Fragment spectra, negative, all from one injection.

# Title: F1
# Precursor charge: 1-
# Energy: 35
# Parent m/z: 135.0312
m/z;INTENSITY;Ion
65.0141;0.32;C3HN2- (loss of C2H2N2O)
66.0093;0.12;
92.0249;1.00;C4H2N3- (loss of HNCO)
135.0306;0.30;C5H3N4O- (precursor)
Interpretation: The ion is C5H3N4O-. Class: Imidazopyrimidines. (p = 1.00). Observed at 4.4 min.

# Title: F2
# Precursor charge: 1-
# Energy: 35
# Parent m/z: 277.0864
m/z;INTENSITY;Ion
59.0134;0.06;C2H3O2-
79.9569;1.00;
80.9648;0.33;HO3S- (loss of C10H16N2O2)
94.9806;0.02;
106.9803;0.26;C2H3O3S- (loss of C8H14N2O2)
121.0291;0.03;
124.0068;0.22;C2H6NO3S- (loss of C8H11NO2)
130.0867;0.03;
169.0975;0.03;
277.0851;0.20;C10H17N2O5S- (precursor)
Interpretation: Ion C10H17N2O5S-, likely [M-H]- of C10H18N2O5S; structure open. (p = 0.97). Observed at 4.5 min.
Possible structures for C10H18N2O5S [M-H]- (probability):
  0.07 O=C(CCCNC(=O)C1CC1)NCCS(=O)(=O)O (in silico)
  0.05 C=C(C)C(=O)NCCCC(=O)NCCS(=O)(=O)O (in silico)
  0.88 not listed

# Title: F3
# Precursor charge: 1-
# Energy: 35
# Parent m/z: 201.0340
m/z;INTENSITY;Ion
41.9981;1.00;CNO- (loss of C6H9NO2S)
59.0134;0.10;C2H3O2- (loss of C5H6N2OS)
61.9881;0.03;
72.9748;0.02;
87.9621;0.03;
121.0290;0.04;C7H5O2- (loss of H4N2OS)
186.0097;0.25;C6H6N2O3S-•
Interpretation: Ion C7H9N2O3S-, likely [M-H]- of C7H10N2O3S; structure open. (p = 0.73). Observed at 3.6 min.

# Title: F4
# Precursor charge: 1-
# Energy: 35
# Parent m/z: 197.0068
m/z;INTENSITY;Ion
41.9981;0.06;
43.0185;0.05;C2H3O- (loss of C4H3NaO5)
59.0134;0.94;C2H3O2- (loss of C4H3NaO4)
61.9879;0.04;
76.9696;0.04;
87.0083;1.00;C3H3O3- (loss of C3H3NaO3)
94.9802;0.02;
119.0164;0.11;
127.0008;0.02;
Interpretation: Ion C6H6NaO6-, likely [M-H+HCOONa]- of C5H6O4; structure open. Another ion of the same compound would help confirm this. (p = 0.90). Observed at 4.6 min.

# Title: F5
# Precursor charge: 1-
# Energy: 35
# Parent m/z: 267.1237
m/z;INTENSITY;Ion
59.0134;0.03;
97.0653;0.03;
107.0497;0.11;C7H7O- (loss of C7H12O4)
115.0395;0.06;C5H7O3- (loss of C9H12O2)
129.0551;0.26;C6H9O3- (loss of C8H10O2)
163.1122;0.06;C11H15O- (loss of C3H4O4)
177.1278;0.07;C12H17O- (loss of C2H2O4)
179.1434;0.86;C12H19O- (loss of C2O4)
223.1330;1.00;C13H19O3- (loss of CO2)
267.1226;0.10;C14H19O5- (precursor)
Interpretation: Ion C14H19O5-, likely [M-H]- of C14H20O5; structure open. (p = 0.99). Observed at 2.0 min.
Possible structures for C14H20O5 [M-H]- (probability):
  0.43 CCCCCc1oc(CCC(=O)O)c(C(=O)O)c1C
  0.04 2-(2-carboxyethyl)-4,5-dipropylfuran-3-carboxylic acid, CCCc1oc(CCC(=O)O)c(C(=O)O)c1CCC
  0.53 not listed

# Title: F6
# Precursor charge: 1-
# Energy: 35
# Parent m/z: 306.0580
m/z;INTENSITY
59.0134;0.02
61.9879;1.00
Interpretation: The ion is best explained as C9H12N3O9-. Observed at 4.3 min.

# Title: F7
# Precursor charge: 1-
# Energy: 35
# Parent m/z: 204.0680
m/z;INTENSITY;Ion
44.9978;0.15;CHO2- (loss of C10H9NO)
59.0135;0.31;C2H3O2- (loss of C9H7NO)
72.9927;0.74;C2HO3- (loss of C9H9N)
116.0500;0.86;C8H6N- (loss of C3H4O3)
128.0500;0.46;C9H6N- (loss of C2H4O3)
130.0656;0.73;C9H8N- (loss of C2H2O3)
142.0656;0.53;C10H8N- (loss of CH2O3)
158.0605;1.00;C10H8NO- (loss of CH2O2)
186.0554;0.19;C11H8NO2- (loss of H2O)
204.0658;0.40;C11H10NO3- (precursor)
Interpretation: The ion is C11H10NO3-. Class: Indoles and derivatives. (p = 0.92). Observed at 4.5 min.

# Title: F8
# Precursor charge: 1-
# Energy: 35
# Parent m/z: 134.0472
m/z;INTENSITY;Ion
41.9981;0.03;
46.9966;0.03;
65.0141;0.17;C3HN2- (loss of C2H3N3)
68.0251;0.05;
80.9647;0.14;
92.0249;0.25;C4H2N3- (loss of CH2N2)
101.9333;0.03;
107.0357;0.74;C4H3N4- (loss of HCN)
129.1678;0.03;
134.0465;1.00;C5H4N5- (precursor)
Interpretation: C5H5N5, seen as [M-H]-. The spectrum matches Adenine, c12ncnc(N)c1[nH]cn2 (MSI level 2). No standard was run, so an isomer is possible. Compound class: Imidazopyrimidines. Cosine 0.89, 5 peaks. Observed at 3.7 min.

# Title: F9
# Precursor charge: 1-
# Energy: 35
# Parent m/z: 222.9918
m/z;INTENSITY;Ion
57.0341;0.11;C3H5O- (loss of C3H2O6S)
59.0134;0.16;C2H3O2- (loss of C4H4O5S)
69.0342;0.13;C4H5O- (loss of C2H2O6S)
71.0134;0.21;C3H3O2- (loss of C3H4O5S)
73.0291;0.11;C3H5O2- (loss of C3H2O5S)
79.9569;1.00;
80.9647;0.78;HO3S- (loss of C6H6O4)
85.0290;0.15;C4H5O2- (loss of C2H2O5S)
87.0447;0.15;C4H7O2- (loss of C2O5S)
179.1434;0.14;
Interpretation: Ion C6H7O7S-, likely [M-H]- of C6H8O7S; structure open. (p = 0.98). Observed at 2.0 min.

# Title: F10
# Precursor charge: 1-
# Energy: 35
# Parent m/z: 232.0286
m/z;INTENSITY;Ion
59.0134;0.04;C2H3O2- (loss of C6H7NO3S)
79.9569;0.30;
80.9647;0.06;HO3S- (loss of C8H9NO2)
87.0083;0.04;C3H3O3- (loss of C5H7NO2S)
96.9598;0.03;
122.0367;0.32;C7H6O2-•
123.0446;0.04;
152.0710;1.00;C8H10NO2- (loss of SO3)
232.0278;0.07;C8H10NO5S- (precursor)
Interpretation: Ion C8H10NO5S-, likely [M-H]- of C8H11NO5S; structure open. Class: Organic sulfuric acids and derivatives. (p = 1.00). Observed at 4.7 min.
Possible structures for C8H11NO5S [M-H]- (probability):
  0.08 dopamine 4-O-sulfate, NCCc1ccc(OS(=O)(=O)O)c(O)c1
  0.08 dopamine 3-O-sulfate, NCCc1ccc(O)c(OS(=O)(=O)O)c1
  0.84 not listed

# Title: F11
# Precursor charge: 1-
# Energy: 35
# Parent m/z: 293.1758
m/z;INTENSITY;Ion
71.0134;0.17;C3H3O2-
96.9596;0.07;
115.0394;0.06;C5H7O3- (loss of C12H18O)
136.0887;0.22;C9H12O-•
177.0914;0.08;C11H13O2- (loss of C6H12O2)
192.1147;0.16;C12H16O2-•
193.1589;0.27;C13H21O- (loss of C4H4O3)
220.1459;0.50;C14H20O2-•
221.1537;1.00;C14H21O2- (loss of C3H4O2)
236.1044;0.48;C13H16O4-•
Interpretation: The ion is C17H25O4-. Class: Prenol lipids. (p = 1.00). Observed at 3.0 min.

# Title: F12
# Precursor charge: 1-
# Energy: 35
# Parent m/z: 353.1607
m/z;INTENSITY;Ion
59.0134;0.22;C2H3O2-
71.0134;0.15;C3H3O2-
75.0083;0.08;C2H3O3-
85.0290;0.27;C4H5O2-
87.0083;0.08;C3H3O3-
95.0134;0.09;C5H3O2-
99.0083;0.13;C4H3O3-
113.0238;0.46;C5H5O3-
117.0188;0.06;C4H5O4-
177.1277;1.00;C12H17O- (loss of C6H8O6)
Interpretation: Ion C18H25O7-, likely [M-H]- of C18H26O7; structure open. Class: Organooxygen compounds. (p = 0.98). Observed at 3.6 min.
Possible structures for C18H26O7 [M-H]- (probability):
  0.50 Propofol .beta.-Glucuronide, CC(C)c1cccc(C(C)C)c1OC1OC(C(=O)O)C(O)C(O)C1O
  0.03 CCCCCCc1ccc(OC2OC(C(=O)O)C(O)C(O)C2O)cc1 (in silico)
  0.47 not listed

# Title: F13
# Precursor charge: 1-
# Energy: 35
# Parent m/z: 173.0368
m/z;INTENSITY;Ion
41.9981;0.82;CNO- (loss of C5H6FNO2)
65.9981;1.00;C3NO- (loss of C3H6FNO2)
129.0100;0.92;C4H2FN2O2- (loss of C2H4O)
Interpretation: Ion C6H6FN2O3-, likely [M-H]- of C6H7FN2O3; structure open. Class: Diazines. (p = 0.97). Observed at 1.9 min.
Possible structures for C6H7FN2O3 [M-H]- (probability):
  0.13 CC(O)n1cc(F)c(=O)[nH]c1=O (in silico)
  0.12 5-fluoro-1-(2-hydroxyethyl)pyrimidine-2,4-dione, O=c1[nH]c(=O)n(CCO)cc1F
  0.03 O=c1[nH]c(OCCO)ncc1F (in silico)
  0.72 not listed

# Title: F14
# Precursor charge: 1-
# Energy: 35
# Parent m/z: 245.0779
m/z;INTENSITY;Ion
59.0135;0.34;C2H3O2- (loss of C7H10N2O4)
70.0294;0.13;C3H4NO- (loss of C6H9NO5)
84.0087;1.00;C3H2NO2- (loss of C6H11NO4)
87.0083;0.14;C3H3O3- (loss of C6H10N2O3)
92.0250;0.26;
110.0242;0.18;C5H4NO2- (loss of C4H9NO4)
112.0399;0.36;C5H6NO2- (loss of C4H7NO4)
113.0351;0.23;C4H5N2O2- (loss of C5H8O4)
135.0306;0.63;
155.0456;0.33;C6H7N2O3- (loss of C3H6O3)
Interpretation: Ion C9H13N2O6-, likely [M-H]- of C9H14N2O6; structure open. (p = 0.98). Observed at 4.4 min.
Possible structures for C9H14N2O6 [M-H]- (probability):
  0.41 5,6-Dihydrouridine, O=C1CCN(C2OC(CO)C(O)C2O)C(=O)N1
  0.59 not listed

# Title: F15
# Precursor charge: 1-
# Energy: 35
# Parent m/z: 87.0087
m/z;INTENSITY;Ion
41.0029;1.00;C2HO- (loss of CH2O2)
44.9978;0.04;
59.0134;0.06;C2H3O2- (loss of CO)
87.0083;0.37;C3H3O3- (precursor)
Interpretation: The ion is C3H3O3-. May be an in-source fragment. (p = 1.00). Observed at 2.8 min.

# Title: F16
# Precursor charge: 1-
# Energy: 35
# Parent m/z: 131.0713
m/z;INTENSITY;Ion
44.9978;0.15;CHO2- (loss of C5H10O)
55.0185;0.15;C3H3O- (loss of C3H8O2)
57.0342;0.33;C3H5O- (loss of C3H6O2)
59.0134;0.91;C2H3O2- (loss of C4H8O)
69.0342;0.15;C4H5O- (loss of C2H6O2)
71.0499;0.14;C4H7O- (loss of C2H4O2)
85.0291;0.29;C4H5O2- (loss of C2H6O)
85.0654;1.00;C5H9O- (loss of CH2O2)
87.0447;0.50;C4H7O2- (loss of C2H4O)
131.0708;0.31;C6H11O3- (precursor)
Interpretation: The ion is C6H11O3-. (p = 1.00). Observed at 2.9 min.

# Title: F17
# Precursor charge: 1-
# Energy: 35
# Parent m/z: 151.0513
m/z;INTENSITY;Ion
41.9981;1.00;CNO- (loss of C6H7NO)
88.0666;0.02;
107.0496;0.02;
Interpretation: Ion C7H7N2O2-, likely [M-H]- of C7H8N2O2; structure open. (p = 0.96). Observed at 1.9 min.

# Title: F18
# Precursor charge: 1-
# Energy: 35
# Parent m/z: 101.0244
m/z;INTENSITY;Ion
41.0029;0.06;C2HO- (loss of C2H4O2)
41.9982;0.06;
43.0186;0.05;C2H3O- (loss of C2H2O2)
55.0185;0.10;C3H3O- (loss of CH2O2)
57.0342;0.31;C3H5O- (loss of CO2)
59.0134;1.00;C2H3O2- (loss of C2H2O)
60.0168;0.80;
73.0293;0.04;C3H5O2- (loss of CO)
80.0450;0.03;
101.0239;0.25;C4H5O3- (precursor)
Interpretation: The ion is C4H5O3-. (p = 1.00). Observed at 3.3 min.

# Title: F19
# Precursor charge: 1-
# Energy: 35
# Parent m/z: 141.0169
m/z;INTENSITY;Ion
59.0134;1.00;C2H3O2- (loss of C2H3NaO2)
Interpretation: The ion is C4H6NaO4-. Another ion of the same compound would help confirm this. (p = 0.92). Observed at 4.0 min.

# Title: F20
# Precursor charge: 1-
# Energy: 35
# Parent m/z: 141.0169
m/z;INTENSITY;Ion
59.0134;1.00;C2H3O2- (loss of C2H3NaO2)
79.9569;0.03;
80.9164;0.20;
96.9596;0.14;
Interpretation: The ion is C4H6NaO4-. Another ion of the same compound would help confirm this. (p = 0.92). Observed at 2.3 min.

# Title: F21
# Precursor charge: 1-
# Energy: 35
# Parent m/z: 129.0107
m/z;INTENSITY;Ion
41.9981;1.00;CNO- cyanate
58.9934;0.03;
65.9981;0.11;C3NO- (loss of CH2FNO)
129.0100;0.11;C4H2FN2O2- (precursor)
Interpretation: Best structure, with high confidence: 5-Fluorouracil, O=c1[nH]cc(F)c(=O)[nH]1 (C4H3FN2O2, [M-H]-). (p = 1.00). Observed at 1.8 min.

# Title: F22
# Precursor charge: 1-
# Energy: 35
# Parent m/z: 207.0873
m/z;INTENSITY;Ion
41.0029;0.05;C2HO- (loss of C6H14O5)
43.0185;0.14;C2H3O- (loss of C6H12O5)
44.9978;0.08;CHO2- (loss of C7H14O4)
55.0185;0.12;C3H3O- (loss of C5H12O5)
57.0342;0.09;C3H5O- (loss of C5H10O5)
59.0134;1.00;C2H3O2- (loss of C6H12O4)
71.0134;0.16;C3H3O2- (loss of C5H12O4)
73.0291;0.09;C3H5O2- (loss of C5H10O4)
85.0290;0.10;C4H5O2- (loss of C4H10O4)
101.0239;0.12;C4H5O3- (loss of C4H10O3)
Interpretation: Ion C8H15O6-, likely [M-H]- of C8H16O6; structure open. Class: Organooxygen compounds. (p = 0.97). Observed at 3.4 min.
Possible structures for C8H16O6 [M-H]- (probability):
  0.34 Eleutheroside C, CCOC1OC(CO)C(O)C(O)C1O
  0.05 Ethyl beta-d-galactofuranoside, CCOC1OC(C(O)CO)C(O)C1O
  0.04 6-ethoxy-2,3,4,5-tetrahydroxyhexanal, CCOCC(O)C(O)C(O)C(O)C=O
  0.57 not listed

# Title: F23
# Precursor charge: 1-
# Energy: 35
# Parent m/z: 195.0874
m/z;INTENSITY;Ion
41.0029;0.11;C2HO- (loss of C5H14O5)
43.0185;0.12;
55.0185;0.10;C3H3O- (loss of C4H12O5)
59.0134;1.00;C2H3O2- (loss of C5H12O4)
68.9953;0.20;
69.0343;0.06;C4H5O- (loss of C3H10O5)
71.0134;0.69;C3H3O2- (loss of C4H12O4)
73.0291;0.06;C3H5O2- (loss of C4H10O4)
83.0135;0.05;C4H3O2- (loss of C3H12O4)
101.0239;0.07;C4H5O3- (loss of C3H10O3)
Interpretation: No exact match. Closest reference: Mannitol, OCC(O)C(O)C(O)C(O)CO ([M+HCOO]- 227.0772), shifted by -31.9898 (-O2). Likely C6H14O4, observed as [M+HCOO]-. The link is tentative. Observed at 4.8 min.

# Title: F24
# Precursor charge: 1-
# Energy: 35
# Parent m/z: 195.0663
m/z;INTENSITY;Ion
44.9978;0.09;CHO2- (loss of C9H10O2)
59.0134;1.00;C2H3O2- (loss of C8H8O2)
68.9953;0.39;
72.9927;0.48;C2HO3- (loss of C8H10O)
112.9853;0.11;
113.0209;0.07;
119.0496;0.28;C8H7O- (loss of C2H4O3)
134.0368;0.35;C8H6O2-•
149.0602;0.10;C9H9O2- (loss of CH2O2)
177.0550;0.15;C10H9O3- (loss of H2O)
Interpretation: The ion is C10H11O4-. (p = 0.98). Observed at 3.0 min.

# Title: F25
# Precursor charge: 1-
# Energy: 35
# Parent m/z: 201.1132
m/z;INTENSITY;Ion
41.9982;0.05;
57.0342;0.43;C3H5O- (loss of C7H12O3)
59.0134;1.00;C2H3O2- (loss of C8H14O2)
85.0290;0.07;C4H5O2- (loss of C6H12O2)
87.0447;0.44;C4H7O2- (loss of C6H10O2)
99.9253;0.43;
113.0602;0.16;C6H9O2- (loss of C4H8O2)
121.0291;0.10;C7H5O2- (loss of C3H12O2)
139.1125;0.06;C9H15O- (loss of CH2O3)
141.9358;0.11;
Interpretation: Ion C10H17O4-, likely [M-H]- of C10H18O4; structure open. (p = 0.91). Observed at 2.9 min.

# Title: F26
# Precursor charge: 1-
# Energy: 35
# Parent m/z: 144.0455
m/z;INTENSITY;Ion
41.0029;0.02;C2HO- (loss of C7H5N)
41.9981;0.02;CNO- (loss of C8H6)
61.9879;0.03;
65.9981;0.02;C3NO- (loss of C6H6)
115.0421;0.02;C8H5N-•
116.0500;0.06;C8H6N- (loss of CO)
117.0339;0.01;C8H5O- (loss of HCN)
126.0343;0.04;
142.0295;0.01;
144.0448;1.00;C9H6NO- (precursor)
Interpretation: The ion is C9H6NO-. (p = 1.00). Observed at 1.8 min.

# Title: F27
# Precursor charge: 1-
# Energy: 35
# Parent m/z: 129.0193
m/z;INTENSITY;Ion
41.0028;0.41;C2HO- (loss of C3H4O3)
41.9981;0.98;
55.0186;0.12;C3H3O- (loss of C2H2O3)
57.0341;1.00;C3H5O- (loss of C2O3)
59.0135;0.18;C2H3O2- (loss of C3H2O2)
67.0185;0.61;C4H3O- (loss of CH2O3)
83.0499;0.13;
85.0290;0.85;C4H5O2- (loss of CO2)
85.0656;0.19;
87.0084;0.25;C3H3O3- (loss of C2H2O)
Interpretation: Ion C5H5O4-, likely [M-H]- of C5H6O4; structure open. (p = 0.97). Observed at 3.9 min.
Possible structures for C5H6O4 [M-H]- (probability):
  0.11 2-hydroxy-4-oxopent-2-enoic acid, CC(=O)C=C(O)C(=O)O
  0.10 3-hydroxy-2,3-dihydrofuran-5-carboxylic acid, O=C(O)C1=CC(O)CO1
  0.06 1-hydroxy-3-oxocyclobutane-1-carboxylic acid, O=C1CC(O)(C(=O)O)C1
  0.73 not listed

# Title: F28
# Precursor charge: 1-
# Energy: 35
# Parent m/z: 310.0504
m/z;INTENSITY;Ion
92.0501;0.11;C6H6N-
134.0605;1.00;C8H8NO- (loss of C4H4N2O4S)
150.0554;0.07;C8H8NO2- (loss of C4H4N2O3S)
198.0222;0.77;C8H8NO3S- (loss of C4H4N2O2)
Interpretation: Ion C12H12N3O5S-, likely [M-H]- of C12H13N3O5S; structure open. Class: Benzene and substituted derivatives. (p = 0.99). Observed at 1.8 min.
Possible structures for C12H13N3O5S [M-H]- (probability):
  0.32 N4-acetyl-5-hydroxysulfamethoxazole*, CC(=O)Nc1ccc(S(=O)(=O)Nc2cc(CO)on2)cc1
  0.03 COc1cc(NS(=O)(=O)c2ccc(NC(C)=O)cc2)no1 (in silico)
  0.65 not listed

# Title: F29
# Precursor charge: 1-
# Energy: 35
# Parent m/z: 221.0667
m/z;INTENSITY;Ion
59.0134;1.00;C2H3O2- (loss of C6H10O5)
Interpretation: The ion is C8H13O7-. (p = 0.99). Observed at 2.4 min.
Possible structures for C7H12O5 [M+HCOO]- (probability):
  0.25 Glyceryl diacetate, CC(=O)OCC(CO)OC(C)=O
  0.03 [(2R,3S)-1,2-dihydroxy-5-oxopentan-3-yl] acetate, CC(=O)OC(CC=O)C(O)CO
  0.72 not listed

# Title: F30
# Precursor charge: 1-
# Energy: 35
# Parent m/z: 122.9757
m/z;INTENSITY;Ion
59.0134;0.04;
64.9698;0.04;
79.9569;1.00;
94.9803;0.17;CH3O3S- (loss of CO)
122.9752;0.10;C2H3O4S- (precursor)
Interpretation: Ion C2H3O4S-, likely [M-H]- of C2H4O4S; structure open. Class: Organic sulfonic acids and derivatives. (p = 1.00). Observed at 3.8 min.
Possible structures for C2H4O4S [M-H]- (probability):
  0.48 Sulfoacetaldehyde, O=CCS(=O)(=O)O
  0.04 oxirane-2-sulfonic acid, O=S(=O)(O)C1CO1
  0.48 not listed

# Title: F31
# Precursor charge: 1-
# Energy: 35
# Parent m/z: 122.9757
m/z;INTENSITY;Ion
44.9978;0.02;
59.0134;0.03;
64.9698;0.03;
79.9569;1.00;
94.9803;0.17;CH3O3S- (loss of CO)
122.9751;0.11;C2H3O4S- (precursor)
Interpretation: Ion C2H3O4S-, likely [M-H]- of C2H4O4S; structure open. Class: Organic sulfonic acids and derivatives. (p = 1.00). Observed at 2.9 min.
Possible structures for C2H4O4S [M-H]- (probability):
  0.48 Sulfoacetaldehyde, O=CCS(=O)(=O)O
  0.04 oxirane-2-sulfonic acid, O=S(=O)(O)C1CO1
  0.48 not listed

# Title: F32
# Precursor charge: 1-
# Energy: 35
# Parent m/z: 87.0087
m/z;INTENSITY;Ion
41.0029;1.00;C2HO- (loss of CH2O2)
44.9977;0.04;CHO2- (loss of C2H2O)
59.0134;0.05;C2H3O2- (loss of CO)
87.0083;0.35;C3H3O3- (precursor)
Interpretation: The ion is C3H3O3-. (p = 1.00). Observed at 2.4 min.

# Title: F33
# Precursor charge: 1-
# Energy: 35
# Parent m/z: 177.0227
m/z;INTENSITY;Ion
41.0029;0.16;C2HO- (loss of C4H8O3S)
44.9978;0.35;CHO2- (loss of C5H8O2S)
46.9957;0.38;CH3S- (loss of C5H6O4)
57.0342;0.24;C3H5O- (loss of C3H4O3S)
59.0135;1.00;C2H3O2- (loss of C4H6O2S)
71.0135;0.47;C3H3O2- (loss of C3H6O2S)
72.9927;0.24;C2HO3- (loss of C4H8OS)
75.0084;0.91;C2H3O3- (loss of C4H6OS)
85.0291;0.26;C4H5O2- (loss of C2H4O2S)
99.0083;0.26;C4H3O3- (loss of C2H6OS)
Interpretation: Ion C6H9O4S-, likely [M-H]- of C6H10O4S; structure open. Class: Organooxygen compounds. (p = 0.91). Observed at 4.9 min.
Possible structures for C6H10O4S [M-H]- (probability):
  0.13 2,3-dihydroxy-5-methylthio-4-pentenoic acid, CSC=CC(O)C(O)C(=O)O
  0.10 CSCC1OC(=O)C(O)C1O (in silico)
  0.04 3-hydroxy-5-methylsulfanyloxolane-2-carboxylic acid, CSC1CC(O)C(C(=O)O)O1
  0.73 not listed

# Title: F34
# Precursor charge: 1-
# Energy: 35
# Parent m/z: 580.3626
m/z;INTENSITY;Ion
78.9586;0.04;
168.0424;0.03;
224.0685;0.08;C7H15NO5P-
242.0790;0.02;
279.2318;0.02;
280.2353;0.02;
281.2473;1.00;C18H33O2-
506.3234;0.13;C25H49NO7P- (loss of C3H6O2)
Interpretation: The ion is C28H55NO9P-. Class: Glycerophospholipids. (p = 1.00). Observed at 3.8 min.

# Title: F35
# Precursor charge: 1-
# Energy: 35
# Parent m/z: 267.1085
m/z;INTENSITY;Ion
59.0134;1.00;C2H3O2-
Interpretation: The ion is C10H19O8-. (p = 0.97). Observed at 3.4 min.

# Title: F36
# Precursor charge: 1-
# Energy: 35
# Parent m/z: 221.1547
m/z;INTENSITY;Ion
59.0134;1.00;C2H3O2- (loss of C12H18)
221.1537;0.14;C14H21O2- (precursor)
Interpretation: Ion C14H21O2-, likely [M-H]- of C14H22O2; structure open. (p = 0.90). Observed at 2.4 min.

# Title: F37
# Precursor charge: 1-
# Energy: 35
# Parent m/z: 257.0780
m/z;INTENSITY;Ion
59.0134;0.28;C2H3O2- (loss of C8H10N2O4)
80.0501;0.27;C5H6N- (loss of C5H7NO6)
83.0498;0.32;
96.0450;0.56;C5H6NO- (loss of C5H7NO5)
116.9280;0.28;
117.0551;0.28;
124.0398;1.00;C6H6NO2- (loss of C4H7NO4)
125.0350;0.69;C5H5N2O2- (loss of C5H8O4)
167.0455;0.41;C7H7N2O3- (loss of C3H6O3)
257.0769;0.18;C10H13N2O6- (precursor)
Interpretation: C10H14N2O6, [M-H]-: 5-Methyluridine or an isomer (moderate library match). c1(=O)[nH]c(=O)n(C2OC(CO)C(O)C2O)cc1C. Belongs to Nucleosides, nucleotides, and analogues > Pyrimidine nucleosides. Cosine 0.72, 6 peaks. Observed at 3.5 min.

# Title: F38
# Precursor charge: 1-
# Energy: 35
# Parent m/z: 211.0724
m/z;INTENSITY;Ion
41.9981;0.07;CNO- (loss of C8H11NO3)
59.0134;1.00;C2H3O2- (loss of C7H8N2O2)
129.0551;0.06;C6H9O3- (loss of C3H2N2O)
Interpretation: Ion C9H11N2O4-, likely [M-H]- of C9H12N2O4; structure open. (p = 0.93). Observed at 1.9 min.
Possible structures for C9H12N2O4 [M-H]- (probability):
  0.15 2-(6-methyl-2,4-dioxo-1H-pyrimidin-5-yl)ethyl acetate, CC(=O)OCCc1c(C)[nH]c(=O)[nH]c1=O
  0.85 not listed

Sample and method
Species: Homo sapiens
MS platform: Thermo Orbitrap Fusion Lumos Tribrid
Clinical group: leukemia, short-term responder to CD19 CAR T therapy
Material: bone marrow serum
Time: day 28 after CAR T infusion
Method: HILIC negative
Treatment: CD19 CAR T cell therapy
This injection: outcome: Short term responders
Title: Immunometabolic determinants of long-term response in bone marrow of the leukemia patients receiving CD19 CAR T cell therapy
